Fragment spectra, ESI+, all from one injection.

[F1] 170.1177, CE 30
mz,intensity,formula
97.1013,999,C7H13+ (loss of C2H3NO2)
125.0963,980,C8H13O+ (loss of CH3NO)
170.1175,886,C9H16NO2+ precursor
107.0857,843,C8H11+ (loss of CH5NO2)
83.0857,603,C6H11+ (loss of C3H5NO2)
142.1230,493,C8H16NO+ (loss of CO)
135.0805,481,C9H11O+ (loss of H2O + NH3)
124.1122,410,C8H14N+ (loss of CH2O2)
153.0910,301,C9H13O2+ (loss of NH3)
55.0546,284,C4H7+ (loss of C5H9NO2)
79.0542,215,C6H7+ (loss of C3H9NO2)
67.0543,212,C5H7+ (loss of C4H9NO2)
93.0699,200,C7H9+ (loss of C2H7NO2)
95.0494,96,C6H7O+ (loss of C3H9NO)
152.0704,86,
92.0492,82,C6H6N+ (loss of C3H10O2)
55.0183,80,C3H3O+ (loss of C6H13NO)
86.0599,80,C4H8NO+ (loss of C5H8O)
ID: The ion is C9H16NO2+. Eluted at 714 s.
Possible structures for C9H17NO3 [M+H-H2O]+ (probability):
9-amino-9-oxononanoic acid, NC(=O)CCCCCCCC(=O)O (10%)
not listed (90%)

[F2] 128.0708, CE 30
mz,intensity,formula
128.0707,999,C6H10NO2+ precursor
82.0653,598,C5H8N+ (loss of CH2O2)
100.0760,164,C5H10NO+ (loss of CO)
110.0601,70,C6H8NO+ (loss of H2O)
111.0439,55,C6H7O2+ (loss of NH3)
67.8885,34,
ID: Ion C6H10NO2+, likely [M+H]+ of C6H9NO2; structure open. Class: Carboxylic acids and derivatives. Eluted at 714 s.
Possible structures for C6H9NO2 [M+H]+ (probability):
3-hydroxy-1-methyl-3,4-dihydropyridin-2-one, CN1C=CCC(O)C1=O (8%)
3-amino-3-propylcyclopropane-1,2-dione, CCCC1(N)C(=O)C1=O (3%)
not listed (89%)

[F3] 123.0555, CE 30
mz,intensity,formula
123.0555,999,C6H7N2O+ precursor
80.0496,121,C5H6N+ (loss of HNCO)
96.0445,33,C5H6NO+ (loss of HCN)
ID: [M+H]+ of C6H6N2O: Nicotinamide, NC(=O)c1cccnc1. Class: Pyridines and derivatives. Eluted at 714 s.
Possible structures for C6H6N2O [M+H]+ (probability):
Nicotinamide, NC(=O)c1cccnc1 (93%)
Isonicotinamide, NC(=O)c1ccncc1 (4%)
not listed (3%)

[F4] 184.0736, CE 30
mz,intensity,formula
184.0736,999,C5H15NO4P+ precursor
86.0965,306,C5H12N+ (loss of H3PO4)
125.0000,190,C2H6O4P+ (loss of C3H9N)
101.9501,119,
137.9712,78,
60.0812,76,C3H10N+ protonated trimethylamine
119.9605,73,
155.9815,33,
160.9877,24,
139.1228,16,
ID: [M]+ of C5H15NO4P: Phosphocholine, C[N+](C)(C)CCOP(=O)([O-])O. Eluted at 715 s.
Possible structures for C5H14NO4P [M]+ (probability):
Phosphocholine, C[N+](C)(C)CCOP(=O)([O-])O (98%)
not listed (2%)

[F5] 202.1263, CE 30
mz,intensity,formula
202.1262,999,C10H20NOS+ precursor
138.1278,389,C9H16N+ (loss of CH4OS)
93.0700,149,C7H9+ (loss of C3H11NOS)
65.0058,79,
121.1014,77,C9H13+ (loss of CH7NOS)
96.0808,66,C6H10N+ (loss of C4H10OS)
82.0652,51,C5H8N+ (loss of C5H12OS)
95.0855,40,C7H11+ (loss of C3H9NOS)
79.0546,36,C6H7+ (loss of C4H13NOS)
81.0700,35,C6H9+ (loss of C4H11NOS)
148.0184,23,
67.0543,18,
55.0545,16,
178.9602,16,
58.0654,16,
ID: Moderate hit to 9-methanesulfinylnonanenitrile, CS(=O)CCCCCCCCC#N; C10H19NOS as [M+H]+. The formula is firmer than the structure. Class: Organosulfur compounds > Sulfoxides. Eluted at 715 s.

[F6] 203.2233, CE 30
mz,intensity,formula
129.1387,999,C7H17N2+ from *CCCCNCCCN
112.1122,611,
203.2232,216,C10H27N4+ precursor
139.1315,54,
72.0810,47,C4H10N+ (loss of C6H17N3)
84.0809,44,C5H10N+ (loss of C5H17N3)
ID: Level 2: Spermine | C10H26N4 | [M+H]+ | NCCCNCCCCNCCCN. Belongs to Organonitrogen compounds. Eluted at 715 s.

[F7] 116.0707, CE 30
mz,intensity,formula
70.0653,999,C4H8N+ (loss of CH2O2)
116.0705,263,C5H10NO2+ precursor
ID: The ion is C5H10NO2+. Class: Carboxylic acids and derivatives. Possibly formed in the source. Eluted at 715 s.

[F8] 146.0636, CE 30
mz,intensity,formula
72.0809,999,C4H10N+ (loss of C2H2OS)
146.0634,569,C6H12NOS+ precursor
61.0109,365,C2H5S+ (loss of C4H7NO)
55.0547,336,C4H7+ (loss of C2H5NOS)
82.0651,298,C5H8N+ (loss of CH4OS)
101.0421,289,C5H9S+ (loss of CH3NO)
112.1123,256,
87.0265,212,C4H7S+ (loss of C2H5NO)
98.0602,208,C5H8NO+ (loss of CH4S)
129.1383,89,
65.0061,86,CH5OS+ (loss of C5H7N)
70.0651,52,C4H8N+ (loss of C2H4OS)
81.0334,46,C5H5O+ (loss of CH7NS)
58.9954,44,C2H3S+ (loss of C4H9NO)
ID: The ion is C6H12NOS+. Class: Sulfoxides. Eluted at 716 s.

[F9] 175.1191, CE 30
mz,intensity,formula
175.1192,999,C6H15N4O2+ precursor
60.0560,548,
70.0653,535,C4H8N+ (loss of C2H7N3O2)
116.0708,518,C5H10NO2+ from *CCCC(N)C(=O)O
130.0975,199,C5H12N3O+ (loss of CH3NO)
158.0927,180,C6H12N3O2+ (loss of NH3)
112.0871,73,C5H10N3+ (loss of CH5NO2)
157.1083,45,C6H13N4O+ (loss of H2O)
72.0809,39,C4H10N+ (loss of C2H5N3O2)
ID: Arginine, C6H14N4O2, [M+H]+, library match (level 2). SMILES NC(N)=NCCCC(N)C(=O)O. Compound class: Organic acids and derivatives / Carboxylic acids and derivatives. Eluted at 716 s.

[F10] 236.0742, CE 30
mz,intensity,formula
219.0475,999,C12H11O2S+ (loss of NH3)
141.0002,270,C6H5O2S+ from *S(=O)(=O)c1ccccc1
53.0615,66,
173.1667,64,
103.1296,62,
95.0494,60,C6H7O+ (loss of C6H7NOS)
ID: [M+NH4]+ of C12H10O2S: Diphenylsulfone, O=S(=O)(c1ccccc1)c1ccccc1. Class: Benzene and substituted derivatives. Eluted at 717 s.
Possible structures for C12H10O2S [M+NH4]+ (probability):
Diphenylsulfone, O=S(=O)(c1ccccc1)c1ccccc1 (95%)
not listed (5%)

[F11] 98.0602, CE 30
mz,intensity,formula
98.0602,999,C5H8NO+ precursor
70.0653,329,C4H8N+ (loss of CO)
55.0545,175,C4H7+ (loss of HNCO)
56.9425,140,
72.9370,123,
81.0336,43,C5H5O+ (loss of NH3)
55.0180,38,C3H3O+ (loss of C2H5N)
53.0390,32,C4H5+ (loss of CH3NO)
ID: The ion is C5H8NO+. Eluted at 717 s.

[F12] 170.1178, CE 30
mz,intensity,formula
97.1013,999,C7H13+ (loss of C2H3NO2)
125.0965,986,C8H13O+ (loss of CH3NO)
170.1176,916,C9H16NO2+ precursor
107.0856,908,C8H11+ (loss of CH5NO2)
83.0856,544,C6H11+ (loss of C3H5NO2)
124.1125,450,C8H14N+ (loss of CH2O2)
142.1233,445,C8H16NO+ (loss of CO)
135.0803,442,C9H11O+ (loss of H2O + NH3)
55.0546,300,C4H7+ (loss of C5H9NO2)
79.0544,283,C6H7+ (loss of C3H9NO2)
153.0911,269,C9H13O2+ (loss of NH3)
67.0544,248,C5H7+ (loss of C4H9NO2)
93.0699,171,C7H9+ (loss of C2H7NO2)
86.0600,149,C4H8NO+ (loss of C5H8O)
109.1012,88,C8H13+ (loss of CH3NO2)
69.0337,87,C4H5O+ (loss of C5H11NO)
95.0494,83,C6H7O+ (loss of C3H9NO)
152.0706,80,
ID: The ion is C9H16NO2+. Eluted at 717 s.
Possible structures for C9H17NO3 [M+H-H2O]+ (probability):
9-amino-9-oxononanoic acid, NC(=O)CCCCCCCC(=O)O (10%)
not listed (90%)

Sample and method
Sample origin: Arabidopsis thaliana
MS platform: Thermo Q Exactive HF hybrid Orbitrap
Material: plant tissue
Method: HILIC amide, positive mode
Title: Arabidopsis Nit1 knockout metabolomics
